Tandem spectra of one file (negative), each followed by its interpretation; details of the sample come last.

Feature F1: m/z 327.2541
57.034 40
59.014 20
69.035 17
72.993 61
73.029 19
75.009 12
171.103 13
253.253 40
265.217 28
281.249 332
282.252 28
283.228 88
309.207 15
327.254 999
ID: Composition C19H35O4-; not identified further. CE 27.5.
Annotated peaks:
327.254 = C19H35O4- precursor
283.228 = C17H31O3-
281.249 = C18H33O2-
265.217 = C17H29O2-
253.253 = C17H33O-
73.029 = C3H5O2-
72.993 = C2HO3-
69.035 = C4H5O-
59.014 = C2H3O2-
57.034 = C3H5O-

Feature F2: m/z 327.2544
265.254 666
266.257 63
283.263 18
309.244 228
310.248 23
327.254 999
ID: Composition C19H35O4-; not identified further. CE 27.5.
Annotated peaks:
327.254 = C19H35O4- precursor
309.244 = C19H33O3-
265.254 = C18H33O-

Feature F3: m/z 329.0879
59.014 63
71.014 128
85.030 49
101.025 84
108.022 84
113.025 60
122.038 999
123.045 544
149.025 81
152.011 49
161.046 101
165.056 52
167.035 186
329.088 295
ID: Ion C14H17O9-, likely [M-H]- of C14H18O9; structure open. Class: Organooxygen compounds. CE 27.5.
Annotated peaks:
329.088 = C14H17O9- precursor
167.035 = C8H7O4-
165.056 = C9H9O3-
161.046 = C6H9O5-
149.025 = C8H5O3-
123.045 = C7H7O2-
122.038 = C7H6O2-•
113.025 = C5H5O3-
101.025 = C4H5O3-
85.030 = C4H5O2-
71.014 = C3H3O2-
59.014 = C2H3O2-

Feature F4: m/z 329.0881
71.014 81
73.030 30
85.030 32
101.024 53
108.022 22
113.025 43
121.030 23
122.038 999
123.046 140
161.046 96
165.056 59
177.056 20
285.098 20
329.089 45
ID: Ion C14H17O9-, likely [M-H]- of C14H18O9; structure open. Class: Organooxygen compounds. CE 27.5.
Annotated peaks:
329.089 = C14H17O9- precursor
165.056 = C9H9O3-
161.046 = C6H9O5-
123.046 = C7H7O2-
122.038 = C7H6O2-•
113.025 = C5H5O3-
101.024 = C4H5O3-
71.014 = C3H3O2-

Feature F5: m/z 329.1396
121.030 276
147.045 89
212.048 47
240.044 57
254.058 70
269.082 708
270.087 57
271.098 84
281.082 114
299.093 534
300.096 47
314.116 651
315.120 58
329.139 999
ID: Ion C19H21O5-, likely [M-H]- of C19H22O5; structure open. CE 27.5.
Chance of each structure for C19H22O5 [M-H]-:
Fragransol B, COc1cc(C2Oc3c(OC)cc(CCO)cc3C2C)ccc1O: 0.16
not listed: 0.84
Annotated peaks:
329.139 = C19H21O5- precursor
314.116 = C18H18O5-•
299.093 = C17H15O5-
281.082 = C17H13O4-
271.098 = C16H15O4-
269.082 = C16H13O4-
147.045 = C9H7O2-
121.030 = C7H5O2-

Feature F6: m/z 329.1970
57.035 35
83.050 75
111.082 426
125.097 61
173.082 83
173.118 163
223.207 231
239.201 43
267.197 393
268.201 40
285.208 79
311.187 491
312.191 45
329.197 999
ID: Ion C17H29O6-, likely [M-H]- of C17H30O6; structure open. CE 27.5.
Chance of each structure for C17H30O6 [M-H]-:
O=C(O)CCCCCCCCOC(=O)CCCCCCC(=O)O (in silico): 0.13
not listed: 0.87
Annotated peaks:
329.197 = C17H29O6- precursor
311.187 = C17H27O5-
285.208 = C16H29O4-
267.197 = C16H27O3-
223.207 = C15H27O-
173.118 = C9H17O3-
173.082 = C8H13O4-
125.097 = C8H13O-
111.082 = C7H11O-
83.050 = C5H7O-
57.035 = C3H5O-

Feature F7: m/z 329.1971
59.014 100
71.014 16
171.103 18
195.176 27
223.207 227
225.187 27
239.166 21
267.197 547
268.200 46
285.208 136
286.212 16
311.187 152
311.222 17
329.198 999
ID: Ion C17H29O6-, likely [M-H]- of C17H30O6; structure open. Class: Fatty Acyls. CE 27.5.
Chance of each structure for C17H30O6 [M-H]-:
tetradecane-1,3,4-tricarboxylic acid, CCCCCCCCCCC(C(=O)O)C(CCC(=O)O)C(=O)O: 0.29
not listed: 0.71
Annotated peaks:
329.198 = C17H29O6- precursor
311.187 = C17H27O5-
285.208 = C16H29O4-
267.197 = C16H27O3-
225.187 = C14H25O2-
223.207 = C15H27O-
195.176 = C13H23O-
59.014 = C2H3O2-

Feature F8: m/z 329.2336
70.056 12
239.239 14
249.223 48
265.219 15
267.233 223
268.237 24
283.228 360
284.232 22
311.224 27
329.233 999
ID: Composition C18H33O5-; not identified further. Class: Fatty Acyls. CE 27.5.
Annotated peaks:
329.233 = C18H33O5- precursor
311.224 = C18H31O4-
283.228 = C17H31O3-
267.233 = C17H31O2-
265.219 = C17H29O2-
249.223 = C17H29O-

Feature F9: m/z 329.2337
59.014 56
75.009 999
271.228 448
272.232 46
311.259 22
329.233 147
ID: Composition C18H33O5-; not identified further. CE 27.5.
Annotated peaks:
329.233 = C18H33O5- precursor
271.228 = C16H31O3-
75.009 = C2H3O3-
59.014 = C2H3O2-

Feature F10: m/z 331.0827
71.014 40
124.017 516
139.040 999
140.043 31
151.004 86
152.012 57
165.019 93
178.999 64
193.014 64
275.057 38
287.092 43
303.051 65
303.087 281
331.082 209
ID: Ion C17H15O7-, likely [M-H]- of C17H16O7; structure open. CE 27.5.
Annotated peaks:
331.082 = C17H15O7- precursor
303.087 = C16H15O6-
303.051 = C15H11O7-
193.014 = C9H5O5-
165.019 = C8H5O4-
139.040 = C7H7O3-
124.017 = C6H4O3-•
71.014 = C3H3O2-

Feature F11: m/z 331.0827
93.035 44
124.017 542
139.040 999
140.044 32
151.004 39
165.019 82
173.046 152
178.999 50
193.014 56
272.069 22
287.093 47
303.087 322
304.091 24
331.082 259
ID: Ion C17H15O7-, likely [M-H]- of C17H16O7; structure open. CE 27.5.
Annotated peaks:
331.082 = C17H15O7- precursor
303.087 = C16H15O6-
287.093 = C16H15O5-
193.014 = C9H5O5-
173.046 = C7H9O5-
165.019 = C8H5O4-
139.040 = C7H7O3-
124.017 = C6H4O3-•
93.035 = C6H5O-

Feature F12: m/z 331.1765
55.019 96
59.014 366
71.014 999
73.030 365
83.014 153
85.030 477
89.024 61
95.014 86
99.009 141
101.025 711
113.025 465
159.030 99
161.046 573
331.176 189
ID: Ion C16H27O7-, likely [M-H]- of C16H28O7; structure open. Class: Prenol lipids. CE 27.5.
Annotated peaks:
331.176 = C16H27O7- precursor
161.046 = C6H9O5-
159.030 = C6H7O5-
113.025 = C5H5O3-
101.025 = C4H5O3-
99.009 = C4H3O3-
95.014 = C5H3O2-
89.024 = C3H5O3-
85.030 = C4H5O2-
83.014 = C4H3O2-
73.030 = C3H5O2-
71.014 = C3H3O2-
59.014 = C2H3O2-
55.019 = C3H3O-

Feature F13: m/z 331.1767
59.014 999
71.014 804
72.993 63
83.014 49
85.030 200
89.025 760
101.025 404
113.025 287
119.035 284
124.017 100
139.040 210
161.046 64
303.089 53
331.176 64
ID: Ion C16H27O7-, likely [M-H]- of C16H28O7; structure open. Class: Prenol lipids. CE 27.5.
Annotated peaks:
331.176 = C16H27O7- precursor
161.046 = C6H9O5-
139.040 = C7H7O3-
124.017 = C6H4O3-•
119.035 = C4H7O4-
113.025 = C5H5O3-
101.025 = C4H5O3-
89.025 = C3H5O3-
85.030 = C4H5O2-
83.014 = C4H3O2-
72.993 = C2HO3-
71.014 = C3H3O2-
59.014 = C2H3O2-

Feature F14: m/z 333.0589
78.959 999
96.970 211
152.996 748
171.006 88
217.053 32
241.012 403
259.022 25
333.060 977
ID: Ion C9H18O11P-, likely [M-H]- of C9H19O11P; structure open. CE 27.5.
Chance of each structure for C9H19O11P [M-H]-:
Glycerylphosphoinositol, O=P(O)(OCC(O)CO)OC1C(O)C(O)C(O)C(O)C1O: 0.33
O=P(O)(OC(CO)CO)OC1C(O)C(O)C(O)C(O)C1O (in silico): 0.05
not listed: 0.62
Annotated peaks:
333.060 = C9H18O11P- precursor
241.012 = C6H10O8P-
171.006 = C3H8O6P-
152.996 = C3H6O5P-
96.970 = H2O4P-
78.959 = O3P-

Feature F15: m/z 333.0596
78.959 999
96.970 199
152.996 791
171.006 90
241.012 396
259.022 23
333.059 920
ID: Ion C9H18O11P-, likely [M-H]- of C9H19O11P; structure open. Class: Glycerophospholipids. CE 27.5.
Chance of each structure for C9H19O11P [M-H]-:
Glycerylphosphoinositol, O=P(O)(OCC(O)CO)OC1C(O)C(O)C(O)C(O)C1O: 0.49
O=P(O)(OCC(O)CO)OC1OC(CO)C(O)C(O)C1O: 0.07
O=P(O)(OC(CO)CO)OC1C(O)C(O)C(O)C(O)C1O (in silico): 0.03
not listed: 0.41
Annotated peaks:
333.059 = C9H18O11P- precursor
241.012 = C6H10O8P-
171.006 = C3H8O6P-
152.996 = C3H6O5P-
96.970 = H2O4P-
78.959 = O3P-

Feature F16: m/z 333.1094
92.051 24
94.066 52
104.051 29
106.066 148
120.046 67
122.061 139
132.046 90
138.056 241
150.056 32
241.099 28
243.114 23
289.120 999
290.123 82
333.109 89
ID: Ion C16H17N2O6-, likely [M-H]- of C16H18N2O6; structure open. CE 27.5.
Annotated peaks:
333.109 = C16H17N2O6- precursor
289.120 = C15H17N2O4-
138.056 = C7H8NO2-
132.046 = C8H6NO-
122.061 = C7H8NO-
120.046 = C7H6NO-
106.066 = C7H8N-
94.066 = C6H8N-

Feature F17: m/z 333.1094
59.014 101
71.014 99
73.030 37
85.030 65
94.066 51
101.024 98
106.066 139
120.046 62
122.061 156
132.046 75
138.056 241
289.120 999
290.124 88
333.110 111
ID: Ion C16H17N2O6-, likely [M-H]- of C16H18N2O6; structure open. CE 27.5.
Annotated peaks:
333.110 = C16H17N2O6- precursor
289.120 = C15H17N2O4-
138.056 = C7H8NO2-
132.046 = C8H6NO-
122.061 = C7H8NO-
120.046 = C7H6NO-
106.066 = C7H8N-
101.024 = C4H5O3-
94.066 = C6H8N-
85.030 = C4H5O2-
71.014 = C3H3O2-
59.014 = C2H3O2-

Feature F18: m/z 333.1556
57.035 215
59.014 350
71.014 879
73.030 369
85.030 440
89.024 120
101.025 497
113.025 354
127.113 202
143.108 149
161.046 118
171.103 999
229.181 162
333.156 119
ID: Ion C15H25O8-, likely [M-H]- of C15H26O8; structure open. CE 27.5.
Annotated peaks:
333.156 = C15H25O8- precursor
171.103 = C9H15O3-
161.046 = C6H9O5-
143.108 = C8H15O2-
127.113 = C8H15O-
113.025 = C5H5O3-
101.025 = C4H5O3-
89.024 = C3H5O3-
85.030 = C4H5O2-
73.030 = C3H5O2-
71.014 = C3H3O2-
59.014 = C2H3O2-
57.035 = C3H5O-

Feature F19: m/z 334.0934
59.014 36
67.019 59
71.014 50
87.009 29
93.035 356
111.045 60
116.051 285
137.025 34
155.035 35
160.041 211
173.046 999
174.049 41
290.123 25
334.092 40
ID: Level 4: C16H17NO7 | [M-H]-. CE 27.5.
Annotated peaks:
334.092 = C16H16NO7- precursor
173.046 = C7H9O5-
160.041 = C9H6NO2-
116.051 = C8H6N-
111.045 = C6H7O2-
93.035 = C6H5O-
71.014 = C3H3O2-
67.019 = C4H3O-

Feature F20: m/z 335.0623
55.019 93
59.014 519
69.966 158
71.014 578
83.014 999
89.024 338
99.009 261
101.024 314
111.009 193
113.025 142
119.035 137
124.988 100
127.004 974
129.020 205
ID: Ion C12H15O11-, likely [M-H]- of C12H16O11; structure open. CE 27.5.
Annotated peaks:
129.020 = C5H5O4-
127.004 = C5H3O4-
119.035 = C4H7O4-
113.025 = C5H5O3-
111.009 = C5H3O3-
101.024 = C4H5O3-
99.009 = C4H3O3-
89.024 = C3H5O3-
83.014 = C4H3O2-
71.014 = C3H3O2-
59.014 = C2H3O2-
55.019 = C3H3O-

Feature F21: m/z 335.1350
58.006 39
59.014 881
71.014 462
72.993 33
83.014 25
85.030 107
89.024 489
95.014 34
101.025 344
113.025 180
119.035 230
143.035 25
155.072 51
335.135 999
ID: Ion C14H23O9-, likely [M-H]- of C14H24O9; structure open. CE 27.5.
Annotated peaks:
335.135 = C14H23O9- precursor
155.072 = C8H11O3-
119.035 = C4H7O4-
113.025 = C5H5O3-
101.025 = C4H5O3-
89.024 = C3H5O3-
85.030 = C4H5O2-
71.014 = C3H3O2-
59.014 = C2H3O2-

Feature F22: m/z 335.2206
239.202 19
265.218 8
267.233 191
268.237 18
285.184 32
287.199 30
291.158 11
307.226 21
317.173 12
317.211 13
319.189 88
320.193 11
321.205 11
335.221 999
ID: Not annotated. CE 27.5.

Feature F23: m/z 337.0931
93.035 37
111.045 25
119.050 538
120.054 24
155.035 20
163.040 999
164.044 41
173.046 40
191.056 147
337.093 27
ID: C16H18O8, seen as [M-H]-. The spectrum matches 1,3,4-trihydroxy-5-[(E)-3-(4-hydroxyphenyl)prop-2-enoyl]oxycyclohexane-1-carboxylic acid, O(C(=O)C=Cc1ccc(O)cc1)C1CC(O)(C(=O)O)CC(O)C1O (MSI level 2). (Organooxygen compounds). CE 27.5.
Annotated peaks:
337.093 = C16H17O8- precursor
191.056 = C7H11O6- quinate
173.046 = C7H9O5- from *C1CC(O)(C(=O)O)CC(O)C1O
163.040 = C9H7O3- coumarate
155.035 = C7H7O4-
119.050 = C8H7O- from *C=Cc1ccc(O)cc1
111.045 = C6H7O2-
93.035 = C6H5O- from *c1ccc(O)cc1

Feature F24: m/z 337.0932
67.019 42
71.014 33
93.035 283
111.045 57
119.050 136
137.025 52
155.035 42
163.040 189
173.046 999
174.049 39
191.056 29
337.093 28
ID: C16H18O8, seen as [M-H]-. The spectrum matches 4-P-Coumaroylquinic acid, OC1CC(O)(C(=O)O)CC(O)C1OC(=O)C=Cc1ccc(O)cc1 (MSI level 2). CE 27.5.
Annotated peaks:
337.093 = C16H17O8- precursor
191.056 = C7H11O6- quinate
173.046 = C7H9O5- from *C1C(O)CC(O)(C(=O)O)CC1O
163.040 = C9H7O3- coumarate
155.035 = C7H7O4-
137.025 = C7H5O3-
119.050 = C8H7O- from *C=Cc1ccc(O)cc1
111.045 = C6H7O2-
93.035 = C6H5O- from *c1ccc(O)cc1
71.014 = C3H3O2-
67.019 = C4H3O-

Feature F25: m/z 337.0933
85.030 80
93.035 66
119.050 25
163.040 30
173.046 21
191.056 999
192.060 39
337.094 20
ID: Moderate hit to 1,3,4-trihydroxy-5-[(E)-3-(4-hydroxyphenyl)prop-2-enoyl]oxycyclohexane-1-carboxylic acid, c1cc(C=CC(=O)OC2CC(O)(C(=O)O)CC(O)C2O)ccc1O; C16H18O8 as [M-H]-. The formula is firmer than the structure. Belongs to Organic oxygen compounds > Organooxygen compounds. CE 27.5.
Annotated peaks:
337.094 = C16H17O8- precursor
191.056 = C7H11O6-
173.046 = C7H9O5-
163.040 = C9H7O3-
93.035 = C6H5O-

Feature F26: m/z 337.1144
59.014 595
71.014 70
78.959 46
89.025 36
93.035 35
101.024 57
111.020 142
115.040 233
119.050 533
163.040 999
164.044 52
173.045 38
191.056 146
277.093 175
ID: Precursor ion composition C13H21O10-; no structure assigned. CE 27.5.
Annotated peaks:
277.093 = C11H17O8-
191.056 = C7H11O6-
163.040 = C9H7O3-
119.050 = C8H7O-
115.040 = C5H7O3-
101.024 = C4H5O3-
71.014 = C3H3O2-
59.014 = C2H3O2-

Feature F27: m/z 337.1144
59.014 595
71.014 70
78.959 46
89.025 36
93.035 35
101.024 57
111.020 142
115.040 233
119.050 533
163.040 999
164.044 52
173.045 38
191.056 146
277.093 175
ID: Precursor ion composition C13H21O10-; no structure assigned. CE 27.5.
Annotated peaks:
277.093 = C11H17O8-
191.056 = C7H11O6-
163.040 = C9H7O3-
119.050 = C8H7O-
115.040 = C5H7O3-
101.024 = C4H5O3-
71.014 = C3H3O2-
59.014 = C2H3O2-

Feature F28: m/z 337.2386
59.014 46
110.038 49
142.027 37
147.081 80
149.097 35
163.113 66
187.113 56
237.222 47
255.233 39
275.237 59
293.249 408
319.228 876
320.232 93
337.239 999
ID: Ion C20H33O4-, likely [M-H]- of C20H34O4; structure open. CE 27.5.
Annotated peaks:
337.239 = C20H33O4- precursor
319.228 = C20H31O3-
293.249 = C19H33O2-
255.233 = C16H31O2-
163.113 = C11H15O-
147.081 = C10H11O-
59.014 = C2H3O2-

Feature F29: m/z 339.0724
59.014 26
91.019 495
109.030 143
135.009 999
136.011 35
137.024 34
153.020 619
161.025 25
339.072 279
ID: Ion C15H15O9-, likely [M-H]- of C15H16O9; structure open. CE 27.5.
Annotated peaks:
339.072 = C15H15O9- precursor
153.020 = C7H5O4-
109.030 = C6H5O2-

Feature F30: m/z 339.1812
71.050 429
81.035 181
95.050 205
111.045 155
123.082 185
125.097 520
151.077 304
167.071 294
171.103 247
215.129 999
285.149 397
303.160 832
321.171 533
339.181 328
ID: Composition C18H27O6-; not identified further. CE 27.5.
Annotated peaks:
339.181 = C18H27O6- precursor
321.171 = C18H25O5-
303.160 = C18H23O4-
285.149 = C18H21O3-
215.129 = C11H19O4-
171.103 = C9H15O3-
167.071 = C9H11O3-
151.077 = C9H11O2-
125.097 = C8H13O-
123.082 = C8H11O-
111.045 = C6H7O2-
95.050 = C6H7O-
81.035 = C5H5O-
71.050 = C4H7O-

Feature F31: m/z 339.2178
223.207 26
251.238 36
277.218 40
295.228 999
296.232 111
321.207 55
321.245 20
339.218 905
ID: Ion formula probably C19H31O5-. CE 27.5.
Annotated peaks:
339.218 = C19H31O5- precursor
321.207 = C19H29O4-
295.228 = C18H31O3-
277.218 = C18H29O2-

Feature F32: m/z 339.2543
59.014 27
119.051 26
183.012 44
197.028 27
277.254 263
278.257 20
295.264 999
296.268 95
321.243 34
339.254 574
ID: Composition C20H35O4-; not identified further. CE 27.5.
Annotated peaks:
339.254 = C20H35O4- precursor
295.264 = C19H35O2-
277.254 = C19H33O-

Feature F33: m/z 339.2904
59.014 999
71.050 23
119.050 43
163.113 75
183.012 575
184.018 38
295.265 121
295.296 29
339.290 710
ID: Composition C21H39O3-; not identified further. CE 27.5.
Annotated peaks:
339.290 = C21H39O3- precursor
295.265 = C19H35O2-
163.113 = C11H15O-
119.050 = C8H7O-
59.014 = C2H3O2-

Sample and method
Source given for the study: Ilex latifolia
Instrument: Q Exactive
Dataset: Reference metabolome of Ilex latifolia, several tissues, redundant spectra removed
